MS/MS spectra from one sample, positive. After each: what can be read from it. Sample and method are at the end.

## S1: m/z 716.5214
81.0701 16 "C6H9+"
83.0857 4 "C6H11+"
85.1014 4
95.0857 21 "C7H11+"
107.0855 4 "C8H11+"
109.1011 12 "C8H13+"
123.1168 5 "C9H15+"
159.0541 3
306.2798 3
575.5032 100 "C37H67O4+"
-> PE 34:2, C39H74NO8P, [M+H]+; phosphatidylethanolamine by its class-specific fragments. Observed at 4.4 min.

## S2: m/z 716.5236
81.0700 22 "C6H9+"
83.0856 5 "C6H11+"
95.0855 20 "C7H11+"
97.1012 3
109.1011 5 "C8H13+"
117.1050 2
123.1166 5 "C9H15+"
135.1171 3
172.1438 2
575.5041 100 "C37H67O4+"
-> Level 3: PE 34:2 | C39H74NO8P | [M+H]+. Observed at 4.3 min.

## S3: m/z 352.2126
116.0706 31 "C5H10NO2+"
123.1175 2
149.1320 4
195.1379 16 "C12H19O2+"
266.1624 3
306.2057 100 "C18H28NO3+"
334.2016 13 "C19H28NO4+"
352.2132 10 "C19H30NO5+ precursor"
-> Likely formula C19H29NO5 ([M+H]+, ion C19H30NO5+). Class: Carboxylic acids and derivatives. Confidence 0.94. Observed at 4.0 min.

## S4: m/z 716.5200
81.0700 16 "C6H9+"
83.0856 4
85.1012 3
95.0856 13 "C7H11+"
97.9513 3
109.1014 14 "C8H13+"
117.0536 3
123.1168 6 "C9H15+"
186.9482 3
575.5043 100 "C37H67O4+"
-> [M+H]+ of PE 34:2, C39H74NO8P (rule-based lipid annotation). Observed at 4.1 min.

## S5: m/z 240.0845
87.0442 60 "C4H7O2+"
158.0813 32 "C7H12NO3+"
172.0968 100 "C8H14NO3+"
180.0627 3
240.0835 19 "C9H15NNaO5+ precursor"
-> Likely formula C9H15NO5 ([M+Na]+, ion C9H15NNaO5+). Class: Carboxylic acids and derivatives. Another ion of the same compound would help confirm this. Confidence 0.91. Observed at 4.3 min.

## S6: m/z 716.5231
81.0700 17 "C6H9+"
83.0856 15 "C6H11+"
85.1013 5 "C6H13+"
95.0855 25 "C7H11+"
109.1008 14 "C8H13+"
287.7801 4
346.0343 4
575.5045 100 "C37H67O4+"
592.5791 4
600.6451 4
-> phosphatidylethanolamine; PE 34:2; C39H74NO8P; [M+H]+. Observed at 3.9 min.

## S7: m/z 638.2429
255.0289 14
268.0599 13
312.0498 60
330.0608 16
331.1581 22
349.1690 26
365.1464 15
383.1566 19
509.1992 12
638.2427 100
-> Not annotated. Observed at 3.9 min.

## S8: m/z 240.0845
86.0599 2
87.0441 72 "C4H7O2+"
158.0814 32 "C7H12NO3+"
172.0969 100 "C8H14NO3+"
180.0634 2
240.0844 17 "C9H15NNaO5+ precursor"
-> Likely formula C9H15NO5 ([M+Na]+, ion C9H15NNaO5+). Class: Carboxylic acids and derivatives. Another ion of the same compound would help confirm this. Confidence 0.92. Observed at 4.4 min.

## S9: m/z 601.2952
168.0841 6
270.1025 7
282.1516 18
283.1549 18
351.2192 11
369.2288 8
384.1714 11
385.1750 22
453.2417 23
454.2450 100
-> No confident match or formula. Observed at 3.9 min.

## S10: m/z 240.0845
87.0441 75 "C4H7O2+"
92.8621 2
115.9136 3
158.0815 41 "C7H12NO3+"
172.0969 100 "C8H14NO3+"
226.0674 3
240.0842 19 "C9H15NNaO5+ precursor"
-> Likely formula C9H15NO5 ([M+Na]+, ion C9H15NNaO5+). Class: Carboxylic acids and derivatives. Another ion of the same compound would help confirm this. Confidence 0.91. Observed at 3.7 min.

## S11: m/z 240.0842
86.0601 4
87.0441 69 "C4H7O2+"
91.9260 2
144.9505 3
158.0810 29 "C7H12NO3+"
172.0969 100 "C8H14NO3+"
180.0631 4
240.0841 20 "C9H15NNaO5+ precursor"
-> Likely formula C9H15NO5 ([M+Na]+, ion C9H15NNaO5+). Class: Carboxylic acids and derivatives. Another ion of the same compound would help confirm this. Confidence 0.92. Observed at 4.1 min.

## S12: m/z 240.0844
86.0602 4 "C4H8NO+"
87.0441 74 "C4H7O2+"
158.0810 28 "C7H12NO3+"
172.0968 100 "C8H14NO3+"
174.1513 2
180.0641 3
240.0842 19 "C9H15NNaO5+ precursor"
-> Likely formula C9H15NO5 ([M+Na]+, ion C9H15NNaO5+). Class: Carboxylic acids and derivatives. Another ion of the same compound would help confirm this. Confidence 0.92. Observed at 3.9 min.

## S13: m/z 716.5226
81.0701 26 "C6H9+"
83.0860 6 "C6H11+"
95.0856 21 "C7H11+"
107.0862 5 "C8H11+"
109.1012 6 "C8H13+"
137.1322 4 "C10H17+"
353.7467 5
560.6692 5
566.9496 5
575.5031 100 "C37H67O4+"
-> Level 3: PE 34:2 | C39H74NO8P | [M+H]+. Observed at 3.8 min.

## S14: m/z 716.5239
79.0546 6 "C6H7+"
81.0701 23 "C6H9+"
85.1012 6 "C6H13+"
95.0856 16 "C7H11+"
109.1011 7 "C8H13+"
246.8851 4
443.3414 4
575.5035 100 "C37H67O4+"
-> Lipid: PE 34:2 (C39H74NO8P, [M+H]+). Observed at 4.0 min.

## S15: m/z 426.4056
338.3050 100 "C21H40NO2+"
355.3312 5 "C21H43N2O2+"
409.3788 44 "C25H49N2O2+"
426.4052 52 "C25H52N3O2+ precursor"
-> Likely formula C25H51N3O2 ([M+H]+, ion C25H52N3O2+). Confidence 0.91. Observed at 3.6 min.
Ranked candidates for C25H51N3O2 [M+H]+: CCCCCCCCCC(=O)CCCCCCCC(=O)NCCCNCCCCN (in silico) 9% | CCCCCCCCCCC(=O)CCCCCCC(=O)NCCCNCCCCN (in silico) 4% | not listed 87%

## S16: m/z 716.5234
81.0700 17 "C6H9+"
83.0860 7 "C6H11+"
85.1013 6 "C6H13+"
93.0695 4
95.0854 20 "C7H11+"
109.1013 7 "C8H13+"
123.1167 4 "C9H15+"
406.9814 4
456.8451 4
575.5040 100 "C37H67O4+"
-> [M+H]+ of PE 34:2, C39H74NO8P (rule-based lipid annotation). Observed at 4.2 min.

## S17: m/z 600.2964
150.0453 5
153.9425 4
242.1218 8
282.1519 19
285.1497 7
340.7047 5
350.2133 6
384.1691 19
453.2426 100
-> Unassigned. Observed at 4.0 min.

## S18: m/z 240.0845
86.0601 3
87.0441 76 "C4H7O2+"
158.0810 34 "C7H12NO3+"
172.0970 100 "C8H14NO3+"
201.0139 2
240.0848 20 "C9H15NNaO5+ precursor"
-> Likely formula C9H15NO5 ([M+Na]+, ion C9H15NNaO5+). Class: Carboxylic acids and derivatives. Another ion of the same compound would help confirm this. Confidence 0.91. Observed at 4.0 min.

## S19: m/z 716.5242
81.0701 17 "C6H9+"
83.0856 7 "C6H11+"
85.1014 4 "C6H13+"
95.0856 24 "C7H11+"
109.1013 12 "C8H13+"
123.1168 6 "C9H15+"
575.5043 100 "C37H67O4+"
631.4745 4
-> Level 3: PE 34:2 | C39H74NO8P | [M+H]+. Observed at 4.2 min.

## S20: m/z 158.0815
86.0601 36 "C4H8NO+"
87.0441 98 "C4H7O2+"
97.0078 4
98.0967 5
102.0917 22 "C5H12NO+"
106.9918 3
112.0757 13 "C6H10NO+"
125.0025 13
130.0858 3
158.0814 100 "C7H12NO3+ precursor"
-> Ion formula probably C7H12NO3+. Confidence 0.76. Observed at 4.3 min.

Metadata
Organism: Zea mays, Bacillus subtilis
Acquired on: Q-Exactive
Preparation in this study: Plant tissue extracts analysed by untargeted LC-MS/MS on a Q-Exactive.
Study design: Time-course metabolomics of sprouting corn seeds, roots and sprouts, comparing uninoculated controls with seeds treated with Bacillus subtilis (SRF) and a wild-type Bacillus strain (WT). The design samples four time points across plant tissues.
Time: time point T2
Material: sprout
Title: Corn Time Laps II
Repository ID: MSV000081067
